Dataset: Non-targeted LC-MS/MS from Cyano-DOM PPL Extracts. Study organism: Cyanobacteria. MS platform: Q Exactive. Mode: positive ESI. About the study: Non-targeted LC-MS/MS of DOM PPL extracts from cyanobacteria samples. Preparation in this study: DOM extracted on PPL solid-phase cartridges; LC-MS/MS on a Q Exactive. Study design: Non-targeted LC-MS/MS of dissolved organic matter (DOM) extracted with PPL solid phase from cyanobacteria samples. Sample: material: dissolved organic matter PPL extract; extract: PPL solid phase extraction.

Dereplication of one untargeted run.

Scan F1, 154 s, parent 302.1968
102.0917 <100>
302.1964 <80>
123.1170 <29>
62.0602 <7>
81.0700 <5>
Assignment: Ion C15H28NO5+, likely [M+H]+ of C15H27NO5; structure open.
Structure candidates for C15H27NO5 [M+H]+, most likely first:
  0.54 CC1(C)CC(OC(=O)CCC(=O)O)CC(C)(C)N1CCO
  0.05 CC1(C)CC(O)CC(C)(C)N1CCOC(=O)CCC(=O)O
  0.04 CCON1C(C)(C)CC(OC(=O)CCC(=O)O)CC1(C)C
  0.03 CC(O)N1C(C)(C)CC(OC(=O)CCC(=O)O)CC1(C)C
  0.34 none of these
Fragment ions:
  62.0602 = C2H8NO+
  81.0700 = C6H9+
  102.0917 = C5H12NO+
  123.1170 = C9H15+
  302.1964 = C15H28NO5+ precursor

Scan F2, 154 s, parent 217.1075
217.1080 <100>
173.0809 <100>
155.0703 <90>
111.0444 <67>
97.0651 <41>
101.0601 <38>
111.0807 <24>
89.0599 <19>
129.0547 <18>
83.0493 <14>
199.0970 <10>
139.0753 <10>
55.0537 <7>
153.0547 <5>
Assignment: Composition C10H17O5+; not identified further.
Fragment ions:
  55.0537 = C4H7+
  83.0493 = C5H7O+
  89.0599 = C4H9O2+
  97.0651 = C6H9O+
  101.0601 = C5H9O2+
  111.0444 = C6H7O2+
  111.0807 = C7H11O+
  129.0547 = C6H9O3+
  139.0753 = C8H11O2+
  153.0547 = C8H9O3+
  155.0703 = C8H11O3+
  173.0809 = C8H13O4+
  199.0970 = C10H15O4+
  217.1080 = C10H17O5+ precursor

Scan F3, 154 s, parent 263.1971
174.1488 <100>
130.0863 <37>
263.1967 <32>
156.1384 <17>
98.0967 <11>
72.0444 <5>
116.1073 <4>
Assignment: Ion C12H27N2O4+, likely [M+H]+ of C12H26N2O4; structure open.
Fragment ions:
  72.0444 = C3H6NO+
  98.0967 = C6H12N+
  116.1073 = C6H14NO+
  130.0863 = C6H12NO2+
  156.1384 = C9H18NO+
  174.1488 = C9H20NO2+
  263.1967 = C12H27N2O4+ precursor

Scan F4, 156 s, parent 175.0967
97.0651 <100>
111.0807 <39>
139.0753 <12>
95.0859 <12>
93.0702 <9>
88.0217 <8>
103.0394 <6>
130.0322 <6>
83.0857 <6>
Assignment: Ion C8H15O4+, likely [M+H]+ of C8H14O4; structure open.
Fragment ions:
  83.0857 = C6H11+
  93.0702 = C7H9+
  95.0859 = C7H11+
  97.0651 = C6H9O+
  103.0394 = C4H7O3+
  111.0807 = C7H11O+
  139.0753 = C8H11O2+

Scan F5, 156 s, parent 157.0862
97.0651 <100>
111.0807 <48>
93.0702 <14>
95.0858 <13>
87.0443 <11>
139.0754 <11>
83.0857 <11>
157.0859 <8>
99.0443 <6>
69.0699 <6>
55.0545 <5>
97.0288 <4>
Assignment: Composition C8H13O3+; not identified further.
Fragment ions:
  55.0545 = C4H7+
  69.0699 = C5H9+
  83.0857 = C6H11+
  87.0443 = C4H7O2+
  93.0702 = C7H9+
  95.0858 = C7H11+
  97.0288 = C5H5O2+
  97.0651 = C6H9O+
  99.0443 = C5H7O2+
  111.0807 = C7H11O+
  139.0754 = C8H11O2+
  157.0859 = C8H13O3+ precursor

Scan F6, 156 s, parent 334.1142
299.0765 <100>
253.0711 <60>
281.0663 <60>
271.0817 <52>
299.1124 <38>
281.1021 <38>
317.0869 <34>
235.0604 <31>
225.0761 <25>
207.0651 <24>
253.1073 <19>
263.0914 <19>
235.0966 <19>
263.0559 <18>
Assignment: Ion C13H20NO9+, likely [M+NH4]+ of C13H16O9; structure open.
Fragment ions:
  207.0651 = C11H11O4+
  225.0761 = C11H13O5+
  235.0604 = C12H11O5+
  253.0711 = C12H13O6+
  263.0559 = C13H11O6+
  271.0817 = C12H15O7+
  281.0663 = C13H13O7+
  299.0765 = C13H15O8+
  317.0869 = C13H17O9+

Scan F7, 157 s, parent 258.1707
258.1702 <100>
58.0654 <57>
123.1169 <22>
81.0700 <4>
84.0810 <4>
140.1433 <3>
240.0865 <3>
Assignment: Ion C13H24NO4+, likely [M+H]+ of C13H23NO4; structure open.
Structure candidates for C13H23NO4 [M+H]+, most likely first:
  0.39 4-oxo-4-(2,2,6,6-tetramethylpiperidin-4-yl)oxybutanoic acid, CC1(C)CC(OC(=O)CCC(=O)O)CC(C)(C)N1
  0.07 COC(=O)CC(=O)OC1CC(C)(C)NC(C)(C)C1
  0.54 none of these
Fragment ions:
  58.0654 = C3H8N+
  81.0700 = C6H9+
  84.0810 = C5H10N+
  123.1169 = C9H15+
  140.1433 = C9H18N+
  258.1702 = C13H24NO4+ precursor

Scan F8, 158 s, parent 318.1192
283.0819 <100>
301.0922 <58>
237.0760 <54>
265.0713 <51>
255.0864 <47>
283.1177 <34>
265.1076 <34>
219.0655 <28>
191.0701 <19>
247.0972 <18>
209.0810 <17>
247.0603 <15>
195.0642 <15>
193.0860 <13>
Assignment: Composition C13H20NO8+; not identified further.
Fragment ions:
  191.0701 = C11H11O3+
  193.0860 = C11H13O3+
  209.0810 = C11H13O4+
  219.0655 = C12H11O4+
  237.0760 = C12H13O5+
  247.0603 = C13H11O5+
  255.0864 = C12H15O6+
  265.0713 = C13H13O6+
  283.0819 = C13H15O7+
  301.0922 = C13H17O8+

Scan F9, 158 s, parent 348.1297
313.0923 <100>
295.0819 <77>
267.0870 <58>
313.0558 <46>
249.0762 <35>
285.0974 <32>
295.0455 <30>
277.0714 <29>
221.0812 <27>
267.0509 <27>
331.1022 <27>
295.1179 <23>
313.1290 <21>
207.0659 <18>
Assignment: Ion C14H22NO9+, likely [M+NH4]+ of C14H18O9; structure open.
Fragment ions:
  207.0659 = C11H11O4+
  221.0812 = C12H13O4+
  249.0762 = C13H13O5+
  267.0509 = C12H11O7+
  267.0870 = C13H15O6+
  277.0714 = C14H13O6+
  285.0974 = C13H17O7+
  295.0819 = C14H15O7+
  313.0923 = C14H17O8+
  331.1022 = C14H19O9+

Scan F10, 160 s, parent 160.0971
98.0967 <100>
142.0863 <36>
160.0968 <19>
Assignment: Ion C7H14NO3+, likely [M+H]+ of C7H13NO3; structure open.
Structure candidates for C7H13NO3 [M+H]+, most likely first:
  0.10 7-amino-3-oxoheptanoic acid, NCCCCC(=O)CC(=O)O
  0.90 none of these
Fragment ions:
  98.0967 = C6H12N+
  142.0863 = C7H12NO2+
  160.0968 = C7H14NO3+ precursor

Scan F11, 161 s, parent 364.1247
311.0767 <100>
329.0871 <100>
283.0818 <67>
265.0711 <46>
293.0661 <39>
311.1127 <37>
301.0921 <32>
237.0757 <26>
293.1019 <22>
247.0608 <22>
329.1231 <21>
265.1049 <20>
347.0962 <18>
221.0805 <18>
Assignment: Ion C14H22NO10+, likely [M+NH4]+ of C14H18O10; structure open.
Fragment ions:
  221.0805 = C12H13O4+
  237.0757 = C12H13O5+
  247.0608 = C13H11O5+
  265.0711 = C13H13O6+
  283.0818 = C13H15O7+
  293.0661 = C14H13O7+
  301.0921 = C13H17O8+
  311.0767 = C14H15O8+
  329.0871 = C14H17O9+
  347.0962 = C14H19O10+

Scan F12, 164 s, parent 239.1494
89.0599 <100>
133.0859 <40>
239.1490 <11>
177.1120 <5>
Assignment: Composition C10H23O6+; not identified further. Likely class: Organooxygen compounds.
Fragment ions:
  89.0599 = C4H9O2+
  133.0859 = C6H13O3+
  177.1120 = C8H17O4+
  239.1490 = C10H23O6+ precursor

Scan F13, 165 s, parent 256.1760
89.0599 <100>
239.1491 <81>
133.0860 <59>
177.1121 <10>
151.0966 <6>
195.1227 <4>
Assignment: [M+NH4]+ of C10H22O6: pentaethylene glycol, OCCOCCOCCOCCOCCO. Likely class: Organooxygen compounds.
Structure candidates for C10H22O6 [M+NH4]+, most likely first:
  0.91 pentaethylene glycol, OCCOCCOCCOCCOCCO
  0.09 none of these
Fragment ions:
  89.0599 = C4H9O2+ (piece *CCOCCO)
  133.0860 = C6H13O3+ (piece *CCOCCOCCO)
  151.0966 = C6H15O4+ (piece *OCCOCCOCCO)
  177.1121 = C8H17O4+ (piece *CCOCCOCCOCCO)
  195.1227 = C8H19O5+ (piece *OCCOCCOCCOCCO)
  239.1491 = C10H23O6+

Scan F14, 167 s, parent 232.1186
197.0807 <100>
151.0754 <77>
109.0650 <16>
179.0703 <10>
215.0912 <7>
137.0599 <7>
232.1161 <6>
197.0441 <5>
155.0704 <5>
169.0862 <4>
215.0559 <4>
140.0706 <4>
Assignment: Ion C10H18NO5+, likely [M+NH4]+ of C10H14O5; structure open.
Fragment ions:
  109.0650 = C7H9O+
  137.0599 = C8H9O2+
  151.0754 = C9H11O2+
  155.0704 = C8H11O3+
  169.0862 = C9H13O3+
  179.0703 = C10H11O3+
  197.0807 = C10H13O4+
  215.0912 = C10H15O5+
  232.1161 = C10H18NO5+ precursor

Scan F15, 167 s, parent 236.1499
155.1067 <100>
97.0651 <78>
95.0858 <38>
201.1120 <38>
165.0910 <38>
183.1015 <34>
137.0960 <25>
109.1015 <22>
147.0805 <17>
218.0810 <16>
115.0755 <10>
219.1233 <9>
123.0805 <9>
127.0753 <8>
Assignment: Ion C10H22NO5+, likely [M+NH4]+ of C10H18O5; structure open.
Fragment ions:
  95.0858 = C7H11+
  97.0651 = C6H9O+
  109.1015 = C8H13+
  115.0755 = C6H11O2+
  123.0805 = C8H11O+
  127.0753 = C7H11O2+
  137.0960 = C9H13O+
  147.0805 = C10H11O+
  155.1067 = C9H15O2+
  165.0910 = C10H13O2+
  183.1015 = C10H15O3+
  201.1120 = C10H17O4+
  219.1233 = C10H19O5+

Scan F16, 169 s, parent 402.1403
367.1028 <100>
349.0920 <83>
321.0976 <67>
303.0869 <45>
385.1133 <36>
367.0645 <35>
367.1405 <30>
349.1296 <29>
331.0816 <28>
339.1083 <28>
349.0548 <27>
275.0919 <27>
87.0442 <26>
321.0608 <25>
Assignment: Ion C17H24NO10+, likely [M+NH4]+ of C17H20O10; structure open.
Fragment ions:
  87.0442 = C4H7O2+
  275.0919 = C15H15O5+
  303.0869 = C16H15O6+
  321.0608 = C15H13O8+
  321.0976 = C16H17O7+
  331.0816 = C17H15O7+
  339.1083 = C16H19O8+
  349.0920 = C17H17O8+
  367.1028 = C17H19O9+
  385.1133 = C17H21O10+

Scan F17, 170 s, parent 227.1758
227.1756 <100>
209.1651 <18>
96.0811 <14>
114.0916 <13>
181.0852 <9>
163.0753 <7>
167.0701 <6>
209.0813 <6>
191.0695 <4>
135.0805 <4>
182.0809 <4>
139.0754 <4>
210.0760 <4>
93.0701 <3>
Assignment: Composition C12H23N2O2+; not identified further.
Fragment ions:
  93.0701 = C7H9+
  96.0811 = C6H10N+
  114.0916 = C6H12NO+
  135.0805 = C9H11O+
  139.0754 = C8H11O2+
  209.1651 = C12H21N2O+
  227.1756 = C12H23N2O2+ precursor

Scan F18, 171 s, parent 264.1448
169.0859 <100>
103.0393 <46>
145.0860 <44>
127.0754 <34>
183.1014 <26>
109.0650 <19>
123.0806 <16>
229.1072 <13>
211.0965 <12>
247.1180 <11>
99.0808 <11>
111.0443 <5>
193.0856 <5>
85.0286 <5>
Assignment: Composition C11H22NO6+; not identified further.
Fragment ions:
  85.0286 = C4H5O2+
  99.0808 = C6H11O+
  103.0393 = C4H7O3+
  109.0650 = C7H9O+
  111.0443 = C6H7O2+
  123.0806 = C8H11O+
  127.0754 = C7H11O2+
  145.0860 = C7H13O3+
  169.0859 = C9H13O3+
  183.1014 = C10H15O3+
  193.0856 = C11H13O3+
  211.0965 = C11H15O4+
  229.1072 = C11H17O5+
  247.1180 = C11H19O6+

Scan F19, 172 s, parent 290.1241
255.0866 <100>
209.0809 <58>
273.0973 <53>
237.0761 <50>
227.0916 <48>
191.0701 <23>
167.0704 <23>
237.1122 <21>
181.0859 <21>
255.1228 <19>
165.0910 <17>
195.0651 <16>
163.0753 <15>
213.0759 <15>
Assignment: Ion C12H20NO7+, likely [M+NH4]+ of C12H16O7; structure open.
Fragment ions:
  163.0753 = C10H11O2+
  165.0910 = C10H13O2+
  167.0704 = C9H11O3+
  181.0859 = C10H13O3+
  191.0701 = C11H11O3+
  195.0651 = C10H11O4+
  209.0809 = C11H13O4+
  213.0759 = C10H13O5+
  227.0916 = C11H15O5+
  237.0761 = C12H13O5+
  255.0866 = C12H15O6+
  273.0973 = C12H17O7+

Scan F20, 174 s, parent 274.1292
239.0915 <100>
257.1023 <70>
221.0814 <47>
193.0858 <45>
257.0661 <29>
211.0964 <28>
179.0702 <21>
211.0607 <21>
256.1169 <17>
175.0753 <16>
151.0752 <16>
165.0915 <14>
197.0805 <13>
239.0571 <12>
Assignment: Composition C12H20NO6+; not identified further.
Fragment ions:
  151.0752 = C9H11O2+
  165.0915 = C10H13O2+
  175.0753 = C11H11O2+
  179.0702 = C10H11O3+
  193.0858 = C11H13O3+
  197.0805 = C10H13O4+
  211.0607 = C10H11O5+
  211.0964 = C11H15O4+
  221.0814 = C12H13O4+
  239.0915 = C12H15O5+
  257.1023 = C12H17O6+
